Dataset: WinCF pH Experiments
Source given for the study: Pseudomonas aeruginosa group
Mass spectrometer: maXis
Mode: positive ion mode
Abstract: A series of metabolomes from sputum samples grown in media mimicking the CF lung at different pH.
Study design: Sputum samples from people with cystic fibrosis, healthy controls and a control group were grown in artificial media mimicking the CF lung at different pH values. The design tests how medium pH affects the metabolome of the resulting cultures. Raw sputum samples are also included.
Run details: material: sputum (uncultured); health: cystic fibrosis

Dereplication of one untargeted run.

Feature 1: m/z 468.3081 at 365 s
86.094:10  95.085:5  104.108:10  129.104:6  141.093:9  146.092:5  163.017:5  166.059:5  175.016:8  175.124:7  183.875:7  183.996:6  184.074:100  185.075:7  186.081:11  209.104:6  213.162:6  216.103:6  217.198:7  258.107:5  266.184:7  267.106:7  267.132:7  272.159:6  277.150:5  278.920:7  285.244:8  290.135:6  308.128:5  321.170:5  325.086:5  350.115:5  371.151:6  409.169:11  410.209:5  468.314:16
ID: lysophosphatidylcholine; LPC 14:0; C22H46NO7P; [M+H]+.
Fragment ions: 290.135 C9H25NO7P+; 213.162 C16H21+; 184.074 C5H15NO4P+; 175.016 C6H8O4P+; 104.108 C5H14NO+; 95.085 C7H11+

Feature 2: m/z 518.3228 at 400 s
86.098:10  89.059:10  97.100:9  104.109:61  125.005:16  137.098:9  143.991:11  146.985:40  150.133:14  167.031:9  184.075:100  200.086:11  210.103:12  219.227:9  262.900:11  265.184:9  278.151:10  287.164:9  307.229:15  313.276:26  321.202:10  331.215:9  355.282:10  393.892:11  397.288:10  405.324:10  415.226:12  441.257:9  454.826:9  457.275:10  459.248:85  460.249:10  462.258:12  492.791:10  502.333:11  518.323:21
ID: Composition C24H50NNaO7P+; not identified further. Class: Glycerophospholipids. Confidence 0.96.
Fragment ions: 518.323 precursor; 462.258 C20H42NNaO7P+ (loss of C4H8); 459.248 C21H41NaO7P+ (loss of C3H9N); 397.288 C23H42O3P+; 313.276 C22H35N+•; 184.075 C12H10NO+; 146.985 C4H4O4P+; 97.100 C7H13+

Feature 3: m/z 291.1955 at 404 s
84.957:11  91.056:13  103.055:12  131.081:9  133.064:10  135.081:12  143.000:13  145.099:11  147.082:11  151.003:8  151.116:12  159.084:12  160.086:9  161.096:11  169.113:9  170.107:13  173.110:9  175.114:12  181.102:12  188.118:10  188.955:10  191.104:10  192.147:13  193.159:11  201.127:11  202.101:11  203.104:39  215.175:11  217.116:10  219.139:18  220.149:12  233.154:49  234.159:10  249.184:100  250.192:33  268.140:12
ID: Composition C18H27O3+; not identified further. Confidence 0.94.
Fragment ions: 250.192 C16H26O2+•; 249.184 C16H25O2+ (loss of C2H2O); 233.154 C15H21O2+ (loss of C3H6O); 219.139 C14H19O2+ (loss of C4H8O); 201.127 C14H17O+ (loss of C4H10O2); 193.159 C13H21O+ (loss of C5H6O2); 161.096 C11H13O+; 135.081 C9H11O+; 133.064 C9H9O+

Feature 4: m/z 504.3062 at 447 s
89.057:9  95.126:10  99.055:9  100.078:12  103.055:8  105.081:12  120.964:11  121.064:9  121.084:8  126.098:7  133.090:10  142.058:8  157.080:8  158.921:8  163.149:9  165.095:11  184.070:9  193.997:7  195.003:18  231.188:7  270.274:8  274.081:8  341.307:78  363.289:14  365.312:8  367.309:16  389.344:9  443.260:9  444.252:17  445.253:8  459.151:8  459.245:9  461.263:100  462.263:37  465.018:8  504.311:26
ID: Composition C23H48NNaO7P+; not identified further. Confidence 0.96.
Fragment ions: 504.311 precursor; 461.263 C21H43NaO7P+ (loss of C2H5N); 459.245 C21H41NaO7P+ (loss of C2H7N); 341.307 C21H41O3+; 274.081 C9H18NNaO5P+; 195.003 C3H9NaO6P+; 121.064 C8H9O+

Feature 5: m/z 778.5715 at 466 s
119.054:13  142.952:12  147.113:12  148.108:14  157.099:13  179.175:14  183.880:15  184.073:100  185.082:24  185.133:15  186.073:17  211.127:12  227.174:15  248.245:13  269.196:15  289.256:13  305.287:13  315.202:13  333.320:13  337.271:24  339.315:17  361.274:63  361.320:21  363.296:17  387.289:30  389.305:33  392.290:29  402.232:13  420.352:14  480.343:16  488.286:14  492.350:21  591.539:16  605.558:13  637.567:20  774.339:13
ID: Formula only (level 4): ion C45H81NO7P+; adduct uncertain.
Fragment ions: 637.567 C40H78O3P+; 591.539 C41H69NO+•; 488.286 C25H45O7P+•; 480.343 C24H51NO6P+; 392.290 C20H43NO4P+; 389.305 C25H41O3+; 387.289 C25H39O3+; 361.274 C23H37O3+; 185.133 C14H17+; 185.082 C12H11NO+•; 184.073 C5H15NO4P+; 142.952 C4O4P+

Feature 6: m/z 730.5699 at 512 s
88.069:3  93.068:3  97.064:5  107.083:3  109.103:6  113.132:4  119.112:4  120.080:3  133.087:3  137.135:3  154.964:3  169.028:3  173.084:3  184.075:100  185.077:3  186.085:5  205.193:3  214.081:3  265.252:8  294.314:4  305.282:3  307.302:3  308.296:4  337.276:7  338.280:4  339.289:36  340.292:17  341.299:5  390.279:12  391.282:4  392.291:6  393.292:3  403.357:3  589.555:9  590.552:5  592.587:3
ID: Composition C41H81NO7P+; not identified further. Confidence 1.00.
Fragment ions: 590.552 C38H72NO3+; 589.555 C39H73O3+; 392.291 C20H43NO4P+; 390.279 C27H36NO+; 339.289 C21H39O3+; 265.252 C18H33O+; 184.075 C12H10NO+; 113.132 C8H17+; 97.064 C6H9O+

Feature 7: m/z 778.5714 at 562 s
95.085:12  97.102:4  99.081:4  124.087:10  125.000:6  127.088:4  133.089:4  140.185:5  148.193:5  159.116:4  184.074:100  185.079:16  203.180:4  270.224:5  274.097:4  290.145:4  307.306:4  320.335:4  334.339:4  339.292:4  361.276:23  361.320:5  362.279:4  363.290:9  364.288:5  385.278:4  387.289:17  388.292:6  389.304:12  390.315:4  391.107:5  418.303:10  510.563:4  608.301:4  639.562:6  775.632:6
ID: Composition C45H81NO7P+; not identified further. Confidence 0.96.
Fragment ions: 389.304 C25H41O3+; 387.289 C25H39O3+; 363.290 C23H39O3+; 361.276 C26H35N+•; 184.074 C5H15NO4P+; 125.000 C2H6O4P+; 95.085 C7H11+

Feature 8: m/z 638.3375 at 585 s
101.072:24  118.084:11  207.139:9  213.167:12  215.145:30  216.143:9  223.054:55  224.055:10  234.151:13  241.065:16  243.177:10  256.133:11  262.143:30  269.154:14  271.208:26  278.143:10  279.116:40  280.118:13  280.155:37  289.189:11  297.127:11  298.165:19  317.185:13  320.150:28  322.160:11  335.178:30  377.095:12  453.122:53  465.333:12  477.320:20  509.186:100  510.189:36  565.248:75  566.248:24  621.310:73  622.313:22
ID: Composition C33H54NO7P2+; not identified further. Confidence 0.90.
Fragment ions: 621.310 C33H51O7P2+ (loss of NH3); 565.248 C29H43O7P2+ (loss of C4H11N); 509.186 C25H35O7P2+; 453.122 C21H27O7P2+; 377.095 C18H21NO4P2+•; 280.155 C15H22NO4+; 279.116 C22H15+; 269.154 C18H21O2+; 262.143 C15H20NO3+; 256.133 C16H18NO2+

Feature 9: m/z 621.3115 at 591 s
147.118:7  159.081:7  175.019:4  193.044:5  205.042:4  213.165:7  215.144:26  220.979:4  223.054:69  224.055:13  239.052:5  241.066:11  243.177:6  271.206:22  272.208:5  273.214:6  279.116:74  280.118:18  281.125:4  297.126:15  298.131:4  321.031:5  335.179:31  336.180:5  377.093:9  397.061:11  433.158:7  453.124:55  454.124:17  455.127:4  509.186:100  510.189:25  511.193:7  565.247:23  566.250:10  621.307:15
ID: Likely formula C33H50O7P2 ([M+H]+, ion C33H51O7P2+). Confidence 0.93.
Fragment ions: 621.307 precursor; 565.247 C29H43O7P2+ (loss of C4H8); 509.186 C25H35O7P2+; 453.124 C21H27O7P2+; 397.061 C17H19O7P2+; 377.093 C15H23O7P2+; 271.206 C19H27O+; 215.144 C15H19O+; 213.165 C16H21+; 159.081 C11H11O+; 147.118 C11H15+
Structure candidates for C33H50O7P2 [M+H]+, most likely first: CC(C)(C)c1ccc(OP2OCC3(CO2)COP(=O)(Oc2ccc(C(C)(C)C)cc2C(C)(C)C)OC3)c(C(C)(C)C)c1: 0.30; CC(C)(C)c1ccc(OP2(=O)OCC3(CO2)COP(=O)(c2ccc(C(C)(C)C)cc2C(C)(C)C)OC3)c(C(C)(C)C)c1 (in silico): 0.04; other: 0.66

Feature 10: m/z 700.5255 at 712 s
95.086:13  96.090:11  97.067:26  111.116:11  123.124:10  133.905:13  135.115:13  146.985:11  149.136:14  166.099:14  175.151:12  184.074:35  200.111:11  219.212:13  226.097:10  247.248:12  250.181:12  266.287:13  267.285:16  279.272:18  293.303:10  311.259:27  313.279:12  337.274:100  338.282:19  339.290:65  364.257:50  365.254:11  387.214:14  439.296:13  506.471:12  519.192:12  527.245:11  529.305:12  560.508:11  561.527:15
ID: Composition C39H75NO7P+; not identified further. Class: Glycerophospholipids. Confidence 0.97.
Fragment ions: 439.296 C25H44O4P+; 387.214 C19H34NO5P+•; 339.290 C21H39O3+; 337.274 C21H37O3+; 311.259 C19H35O3+; 250.181 C15H24NO2+; 184.074 C5H15NO4P+; 95.086 C7H11+

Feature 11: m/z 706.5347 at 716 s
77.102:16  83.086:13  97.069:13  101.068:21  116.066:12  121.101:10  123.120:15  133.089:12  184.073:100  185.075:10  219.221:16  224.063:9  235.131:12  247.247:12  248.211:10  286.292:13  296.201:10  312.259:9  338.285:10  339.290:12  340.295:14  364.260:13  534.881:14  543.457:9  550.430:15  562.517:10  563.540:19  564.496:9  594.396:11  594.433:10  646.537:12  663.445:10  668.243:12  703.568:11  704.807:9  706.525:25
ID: Level 3: PC 30:0 | C38H76NO8P | [M+H]+.
Fragment ions: 564.496 C35H66NO4+; 563.540 C37H71O3+; 562.517 C36H68NO3+; 364.260 C18H39NO4P+; 339.290 C21H39O3+; 338.285 C24H36N+; 296.201 C20H26NO+; 184.073 C5H15NO4P+; 133.089 C9H11N+•; 121.101 C9H13+; 83.086 C6H11+
